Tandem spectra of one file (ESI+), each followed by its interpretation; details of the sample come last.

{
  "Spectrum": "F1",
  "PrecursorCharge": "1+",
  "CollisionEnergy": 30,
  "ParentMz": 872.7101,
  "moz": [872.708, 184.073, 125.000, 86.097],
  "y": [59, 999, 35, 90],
  "ann": ["C50H99NO8P+ precursor", "C5H15NO4P+", "", "C5H12N+"]
}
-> Ion C50H99NO8P+, likely [M+H]+ of C50H98NO8P; structure open. Class: Glycerophospholipids. Estimated probability 1.00. Observed at 15.3 min.

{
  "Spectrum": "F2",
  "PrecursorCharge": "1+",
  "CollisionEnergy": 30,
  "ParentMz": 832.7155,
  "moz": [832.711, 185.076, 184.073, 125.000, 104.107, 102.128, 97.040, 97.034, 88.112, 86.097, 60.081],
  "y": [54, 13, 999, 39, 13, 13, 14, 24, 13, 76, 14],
  "ann": ["C48H99NO7P+ precursor", "", "C5H15NO4P+", "", "", "", "", "", "", "C5H12N+", ""]
}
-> ether phosphatidylcholine; PC O-40:0; C48H98NO7P; [M+H]+. Observed at 15.4 min.

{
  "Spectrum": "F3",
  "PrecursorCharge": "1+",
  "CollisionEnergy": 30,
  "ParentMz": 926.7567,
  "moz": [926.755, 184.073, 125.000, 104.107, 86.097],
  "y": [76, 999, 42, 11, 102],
  "ann": ["C54H105NO8P+ precursor", "C5H15NO4P+", "C2H6O4P+", "", "C5H12N+"]
}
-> Lipid PC 46:2 (C54H104NO8P, [M+H]+); chains and positions are not fixed. Estimated probability 1.00. Observed at 15.4 min.

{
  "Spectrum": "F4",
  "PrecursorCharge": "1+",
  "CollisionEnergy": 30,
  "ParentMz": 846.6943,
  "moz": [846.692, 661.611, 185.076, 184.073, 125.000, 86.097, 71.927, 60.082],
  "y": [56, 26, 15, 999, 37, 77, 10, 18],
  "ann": ["C48H97NO8P+ precursor", "", "", "C5H15NO4P+", "", "C5H12N+", "", ""]
}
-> PC 40:0, C48H96NO8P, [M+H]+; phosphatidylcholine by its class-specific fragments. Observed at 15.2 min.

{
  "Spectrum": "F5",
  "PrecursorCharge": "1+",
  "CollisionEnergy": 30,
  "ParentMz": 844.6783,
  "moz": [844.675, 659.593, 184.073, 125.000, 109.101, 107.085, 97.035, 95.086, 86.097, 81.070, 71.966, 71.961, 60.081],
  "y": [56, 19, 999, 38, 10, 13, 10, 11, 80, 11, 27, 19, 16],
  "ann": ["C48H95NO8P+ precursor", "", "C5H15NO4P+", "", "", "", "", "", "C5H12N+", "", "", "", ""]
}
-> [M+H]+ of PC 40:1, C48H94NO8P (rule-based lipid annotation). Observed at 15.3 min.

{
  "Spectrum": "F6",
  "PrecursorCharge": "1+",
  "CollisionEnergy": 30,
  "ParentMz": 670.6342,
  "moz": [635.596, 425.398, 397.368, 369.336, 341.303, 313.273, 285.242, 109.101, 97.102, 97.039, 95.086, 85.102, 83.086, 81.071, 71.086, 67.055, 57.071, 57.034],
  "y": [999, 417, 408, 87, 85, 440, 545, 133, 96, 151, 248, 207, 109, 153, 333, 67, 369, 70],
  "ann": ["", "", "C25H49O3+", "", "", "", "", "C8H13+", "C7H13+", "", "C7H11+", "C6H13+", "C6H11+", "C6H9+", "C5H11+", "C5H7+", "C4H9+", "C3H5O+"]
}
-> diacylglycerol; DG 38:0; C41H80O5; [M+NH4]+. Observed at 15.5 min.

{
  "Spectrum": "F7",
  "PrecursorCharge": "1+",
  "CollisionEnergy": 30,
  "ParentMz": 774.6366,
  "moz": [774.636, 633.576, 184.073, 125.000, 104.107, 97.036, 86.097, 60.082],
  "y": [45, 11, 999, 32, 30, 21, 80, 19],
  "ann": ["C44H89NO7P+ precursor", "", "C5H15NO4P+", "", "", "", "C5H12N+", ""]
}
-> [M+H]+ of PC O-36:1, C44H88NO7P (rule-based lipid annotation). Sum composition; the individual chains are not resolved. Observed at 15.2 min.

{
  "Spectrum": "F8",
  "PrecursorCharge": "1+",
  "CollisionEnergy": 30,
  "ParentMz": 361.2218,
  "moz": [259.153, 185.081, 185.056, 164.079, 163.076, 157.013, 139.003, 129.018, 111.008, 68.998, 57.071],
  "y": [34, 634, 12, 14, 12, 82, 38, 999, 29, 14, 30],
  "ann": ["", "C9H13O4+", "", "", "", "C6H5O5+", "", "C5H5O4+", "C5H3O3+", "C3HO2+", "C4H9+ (*CCCC)"]
}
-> C18H32O7, seen as [M+H]+. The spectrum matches Tributyl citrate, CCCCOC(=O)CC(O)(CC(=O)OCCCC)C(=O)OCCCC (MSI level 2). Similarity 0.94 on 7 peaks. Observed at 15.3 min.

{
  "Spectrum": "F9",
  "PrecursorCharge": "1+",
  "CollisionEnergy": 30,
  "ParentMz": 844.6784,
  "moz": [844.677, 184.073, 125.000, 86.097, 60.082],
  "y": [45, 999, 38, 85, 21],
  "ann": ["C48H95NO8P+ precursor", "C5H15NO4P+", "", "C5H12N+", ""]
}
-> Ion C48H95NO8P+, likely [M+H]+ of C48H94NO8P; structure open. Estimated probability 1.00. Observed at 15.1 min.

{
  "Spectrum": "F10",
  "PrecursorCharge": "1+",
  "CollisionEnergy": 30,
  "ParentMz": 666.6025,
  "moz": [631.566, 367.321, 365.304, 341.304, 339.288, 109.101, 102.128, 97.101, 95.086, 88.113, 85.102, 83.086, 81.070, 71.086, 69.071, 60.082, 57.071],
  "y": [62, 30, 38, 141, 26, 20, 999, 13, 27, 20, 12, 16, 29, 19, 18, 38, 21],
  "ann": ["C41H75O4+", "", "", "", "", "", "", "", "", "", "", "", "", "", "", "", ""]
}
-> Composition C41H80NO5+; not identified further. Estimated probability 0.99. Observed at 15.1 min.

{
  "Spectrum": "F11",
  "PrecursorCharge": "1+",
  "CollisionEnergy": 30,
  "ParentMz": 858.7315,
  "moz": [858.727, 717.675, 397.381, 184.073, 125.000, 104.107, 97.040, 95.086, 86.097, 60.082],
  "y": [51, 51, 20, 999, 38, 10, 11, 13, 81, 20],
  "ann": ["C50H101NO7P+ precursor", "", "", "C5H15NO4P+", "", "", "", "", "C5H12N+", ""]
}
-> Level 3: PC O-42:1 | C50H100NO7P | [M+H]+. Sum composition; the individual chains are not resolved. Observed at 15.3 min.

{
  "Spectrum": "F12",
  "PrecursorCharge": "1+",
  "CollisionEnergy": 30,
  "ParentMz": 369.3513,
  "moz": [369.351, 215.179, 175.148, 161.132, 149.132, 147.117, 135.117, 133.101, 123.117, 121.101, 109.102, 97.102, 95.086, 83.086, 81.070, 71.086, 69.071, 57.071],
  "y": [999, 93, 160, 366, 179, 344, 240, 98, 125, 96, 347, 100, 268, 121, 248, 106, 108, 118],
  "ann": ["C27H45+ precursor", "", "C13H19+", "C12H17+", "C11H17+", "C11H15+", "C10H15+", "C10H13+", "C9H15+", "C9H13+", "C8H13+", "C7H13+", "C7H11+", "C6H11+", "C6H9+", "C5H11+", "C5H9+", "C4H9+"]
}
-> Composition C27H45+; not identified further. Estimated probability 1.00. Observed at 15.4 min.
Chance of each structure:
  Cholestan-3-One, CC(C)CCCC(C)C1CCC2C3CCC4CC(=O)CCC4(C)C3CCC12C as [M+H-H2O]+, p=0.18
  5-beta-cholestan-3-beta,6-beta-diol, CC(C)CCCC(C)C1CCC2C3CC(O)C4CC(O)CCC4(C)C3CCC12C as [M+H-2H2O]+, p=0.07
  5beta-cholestane-3alpha,7alpha-diol, CC(C)CCCC(C)C1CCC2C3C(O)CC4CC(O)CCC4(C)C3CCC12C as [M+H-2H2O]+, p=0.06
  5alpha-Hydroxycholesterol, CC(C)CCCC(C)C1CCC2C3CCC4(O)CC(O)CCC4(C)C3CCC12C as [M+H-2H2O]+, p=0.06
  CC(C)CCCC(C)C1CCC2C3CCC4CC(O)CC(O)C4(C)C3CCC12C as [M+H-2H2O]+, p=0.05
  other, p=0.58

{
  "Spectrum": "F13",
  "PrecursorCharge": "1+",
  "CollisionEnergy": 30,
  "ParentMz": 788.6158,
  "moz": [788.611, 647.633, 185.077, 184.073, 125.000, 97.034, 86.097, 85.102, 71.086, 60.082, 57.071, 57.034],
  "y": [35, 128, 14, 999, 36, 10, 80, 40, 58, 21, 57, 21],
  "ann": ["C44H87NO8P+ precursor", "", "", "C5H15NO4P+", "", "", "C5H12N+", "C6H13+", "C5H11+", "", "C4H9+", ""]
}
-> Level 3: PC 36:1 | C44H86NO8P | [M+H]+. Sum composition; the individual chains are not resolved. Observed at 15.0 min.

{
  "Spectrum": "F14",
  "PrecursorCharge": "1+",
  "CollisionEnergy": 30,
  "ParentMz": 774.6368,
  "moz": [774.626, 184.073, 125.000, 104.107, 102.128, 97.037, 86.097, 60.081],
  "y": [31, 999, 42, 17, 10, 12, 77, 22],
  "ann": ["", "C5H15NO4P+", "C2H6O4P+", "", "", "", "C5H12N+", ""]
}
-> ether phosphatidylcholine; PC O-36:1; C44H88NO7P; [M+H]+. Observed at 15.4 min.

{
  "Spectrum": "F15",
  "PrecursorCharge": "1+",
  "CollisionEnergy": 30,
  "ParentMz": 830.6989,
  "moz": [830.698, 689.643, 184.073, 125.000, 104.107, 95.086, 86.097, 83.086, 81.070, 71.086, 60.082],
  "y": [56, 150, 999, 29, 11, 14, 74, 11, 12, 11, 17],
  "ann": ["C48H97NO7P+ precursor", "", "C5H15NO4P+", "", "", "", "C5H12N+", "", "", "", ""]
}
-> ether phosphatidylcholine; PC O-40:1; C48H96NO7P; [M+H]+. Only the total of carbons and double bonds is known. Observed at 15.1 min.

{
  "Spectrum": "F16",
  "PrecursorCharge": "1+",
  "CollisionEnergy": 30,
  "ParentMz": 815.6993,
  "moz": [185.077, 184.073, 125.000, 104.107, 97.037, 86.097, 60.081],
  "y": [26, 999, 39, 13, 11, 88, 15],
  "ann": ["", "C5H15NO4P+", "", "", "", "C5H12N+", ""]
}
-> Level 3: SM 42:1;O2 | C47H95N2O6P | [M+H]+. Sum composition; the individual chains are not resolved. Observed at 15.0 min.

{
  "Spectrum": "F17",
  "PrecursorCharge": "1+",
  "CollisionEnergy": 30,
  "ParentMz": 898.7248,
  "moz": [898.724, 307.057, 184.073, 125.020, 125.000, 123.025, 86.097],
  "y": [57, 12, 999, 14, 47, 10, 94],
  "ann": ["C52H101NO8P+ precursor", "", "C5H15NO4P+", "", "C2H6O4P+", "", "C5H12N+"]
}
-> phosphatidylcholine; PC 44:2; C52H100NO8P; [M+H]+. Observed at 15.0 min.

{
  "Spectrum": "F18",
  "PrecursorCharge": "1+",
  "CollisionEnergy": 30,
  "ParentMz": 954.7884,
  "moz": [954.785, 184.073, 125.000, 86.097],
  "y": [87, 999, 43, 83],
  "ann": ["C56H109NO8P+ precursor", "C5H15NO4P+", "C2H6O4P+", "C5H12N+"]
}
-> Lipid PC 48:2 (C56H108NO8P, [M+H]+); chains and positions are not fixed. Estimated probability 1.00. Observed at 15.4 min.

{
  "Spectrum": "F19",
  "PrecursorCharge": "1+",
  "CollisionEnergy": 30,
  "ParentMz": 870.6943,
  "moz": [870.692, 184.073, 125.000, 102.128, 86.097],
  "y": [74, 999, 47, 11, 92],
  "ann": ["C50H97NO8P+ precursor", "C5H15NO4P+", "C2H6O4P+", "", "C5H12N+"]
}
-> Ion C50H97NO8P+, likely [M+H]+ of C50H96NO8P; structure open. Estimated probability 0.99. Observed at 15.2 min.

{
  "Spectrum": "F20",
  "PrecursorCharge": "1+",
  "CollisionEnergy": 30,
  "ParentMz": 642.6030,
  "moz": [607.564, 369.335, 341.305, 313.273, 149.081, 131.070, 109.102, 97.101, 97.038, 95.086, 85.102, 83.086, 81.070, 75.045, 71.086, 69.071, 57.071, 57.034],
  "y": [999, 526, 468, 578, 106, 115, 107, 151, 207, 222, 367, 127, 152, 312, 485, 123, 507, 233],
  "ann": ["", "", "", "", "C6H13O4+", "C6H11O3+", "C8H13+", "C7H13+", "", "C7H11+", "C6H13+", "C6H11+", "C6H9+", "C3H7O2+", "C5H11+", "C5H9+", "C4H9+", "C3H5O+"]
}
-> DG 36:0, C39H76O5, [M+NH4]+; diacylglycerol by its class-specific fragments. Only the total of carbons and double bonds is known. Observed at 15.3 min.

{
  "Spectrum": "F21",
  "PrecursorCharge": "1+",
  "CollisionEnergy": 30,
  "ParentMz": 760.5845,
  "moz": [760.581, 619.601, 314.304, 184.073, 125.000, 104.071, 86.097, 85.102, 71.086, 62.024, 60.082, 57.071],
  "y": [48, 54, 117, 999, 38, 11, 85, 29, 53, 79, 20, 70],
  "ann": ["C42H83NO8P+ precursor", "", "", "C5H15NO4P+", "", "", "C5H12N+", "", "C5H11+", "CH4NO2+", "", "C4H9+"]
}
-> Ion C42H83NO8P+, likely [M+H]+ of C42H82NO8P; structure open. Class: Glycerophospholipids. Estimated probability 0.90. Observed at 15.1 min.

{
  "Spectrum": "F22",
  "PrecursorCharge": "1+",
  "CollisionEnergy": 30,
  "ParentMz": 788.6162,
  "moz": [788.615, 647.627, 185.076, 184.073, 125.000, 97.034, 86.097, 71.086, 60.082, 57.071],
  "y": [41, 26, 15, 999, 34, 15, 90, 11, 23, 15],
  "ann": ["C44H87NO8P+ precursor", "", "", "C5H15NO4P+", "", "", "C5H12N+", "", "", ""]
}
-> PC 36:1, C44H86NO8P, [M+H]+; phosphatidylcholine by its class-specific fragments. Only the total of carbons and double bonds is known. Observed at 15.3 min.

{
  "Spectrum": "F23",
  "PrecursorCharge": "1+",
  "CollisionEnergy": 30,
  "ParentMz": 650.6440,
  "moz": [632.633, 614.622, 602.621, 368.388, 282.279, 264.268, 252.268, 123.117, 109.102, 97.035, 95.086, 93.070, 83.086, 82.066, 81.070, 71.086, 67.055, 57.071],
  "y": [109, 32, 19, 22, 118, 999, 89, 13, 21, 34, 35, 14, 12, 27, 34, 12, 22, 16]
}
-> Lipid: Cer 18:1;O2/24:0 (C42H83NO3, [M+H]+). Double-bond positions are not determined. Observed at 15.1 min.

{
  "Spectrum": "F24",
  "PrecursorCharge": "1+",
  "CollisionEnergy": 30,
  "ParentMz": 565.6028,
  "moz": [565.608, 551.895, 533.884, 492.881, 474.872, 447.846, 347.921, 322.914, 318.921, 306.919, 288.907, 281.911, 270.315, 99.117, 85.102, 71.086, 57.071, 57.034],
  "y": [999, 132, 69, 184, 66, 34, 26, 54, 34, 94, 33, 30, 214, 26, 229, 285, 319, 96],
  "ann": ["C37H77N2O+ precursor", "", "", "", "", "", "", "", "", "", "", "", "", "C7H15+", "C6H13+", "C5H11+", "C4H9+", "C3H5O+"]
}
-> Ion C37H77N2O+, likely [M+H]+ of C37H76N2O; structure open. Estimated probability 0.96. Observed at 15.3 min.
Chance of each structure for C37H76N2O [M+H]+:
  1,3-dioctadecylurea, CCCCCCCCCCCCCCCCCCNC(=O)NCCCCCCCCCCCCCCCCCC, p=0.50
  other, p=0.50

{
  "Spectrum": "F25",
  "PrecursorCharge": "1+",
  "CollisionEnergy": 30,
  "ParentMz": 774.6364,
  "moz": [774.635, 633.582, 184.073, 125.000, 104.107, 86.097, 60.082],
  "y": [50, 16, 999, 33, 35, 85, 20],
  "ann": ["C44H89NO7P+ precursor", "", "C5H15NO4P+", "", "", "C5H12N+", ""]
}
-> ether phosphatidylcholine; PC O-36:1; C44H88NO7P; [M+H]+. Sum composition; the individual chains are not resolved. Observed at 15.0 min.

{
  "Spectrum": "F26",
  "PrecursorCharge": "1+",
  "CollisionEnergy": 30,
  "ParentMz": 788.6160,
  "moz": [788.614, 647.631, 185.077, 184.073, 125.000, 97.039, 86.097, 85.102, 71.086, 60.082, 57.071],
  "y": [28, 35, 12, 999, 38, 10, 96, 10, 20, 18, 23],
  "ann": ["C44H87NO8P+ precursor", "", "", "C5H15NO4P+", "", "", "C5H12N+", "", "", "", ""]
}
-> Level 3: PC 36:1 | C44H86NO8P | [M+H]+. Observed at 15.2 min.

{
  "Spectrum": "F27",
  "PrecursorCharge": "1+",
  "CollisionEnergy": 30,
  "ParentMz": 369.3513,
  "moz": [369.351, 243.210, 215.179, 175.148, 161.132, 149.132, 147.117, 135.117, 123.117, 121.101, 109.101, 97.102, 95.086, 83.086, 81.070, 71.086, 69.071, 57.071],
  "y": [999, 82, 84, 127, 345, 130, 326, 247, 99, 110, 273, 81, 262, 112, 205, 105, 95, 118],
  "ann": ["C27H45+ precursor", "", "C16H23+", "C13H19+", "C12H17+", "C11H17+", "C11H15+", "C10H15+", "C9H15+", "C9H13+", "C8H13+", "C7H13+", "C7H11+", "C6H11+", "C6H9+", "C5H11+", "C5H9+", "C4H9+"]
}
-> Composition C27H45+; not identified further. May be an in-source fragment. Estimated probability 1.00. Observed at 15.2 min.

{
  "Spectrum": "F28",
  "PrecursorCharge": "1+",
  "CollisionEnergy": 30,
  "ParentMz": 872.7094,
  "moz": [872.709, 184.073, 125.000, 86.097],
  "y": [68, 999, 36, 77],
  "ann": ["C50H99NO8P+ precursor", "C5H15NO4P+", "", "C5H12N+"]
}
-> Ion C50H99NO8P+, likely [M+H]+ of C50H98NO8P; structure open. Estimated probability 1.00. Observed at 15.1 min.

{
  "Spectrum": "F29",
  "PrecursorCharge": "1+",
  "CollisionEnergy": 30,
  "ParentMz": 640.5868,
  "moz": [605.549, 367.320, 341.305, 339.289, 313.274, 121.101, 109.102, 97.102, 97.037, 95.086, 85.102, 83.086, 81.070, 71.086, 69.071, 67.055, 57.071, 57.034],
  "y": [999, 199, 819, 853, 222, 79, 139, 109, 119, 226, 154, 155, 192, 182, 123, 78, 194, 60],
  "ann": ["", "", "", "", "C19H37O3+", "C9H13+", "C8H13+", "C7H13+", "", "C7H11+", "C6H13+", "C6H11+", "C6H9+", "C5H11+", "C5H9+", "C5H7+", "C4H9+", "C3H5O+"]
}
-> Level 3: DG 18:0_18:1 | C39H74O5 | [M+NH4]+. Observed at 15.0 min.

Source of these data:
Organism: Mus musculus
Instrument: Thermo Q Exactive Plus Orbitrap
Strain: N2A Piezo1 knockout cell line
Time: 48 hours after transfection
Method: positive ionization, reversed phase lipidomics
Material: Neuro2A cells
This injection: chromatography: Reversed phase; Agilent InfinityLab Poroshell 120 EC-C18 (100 x 3mm,2.7um)
Project: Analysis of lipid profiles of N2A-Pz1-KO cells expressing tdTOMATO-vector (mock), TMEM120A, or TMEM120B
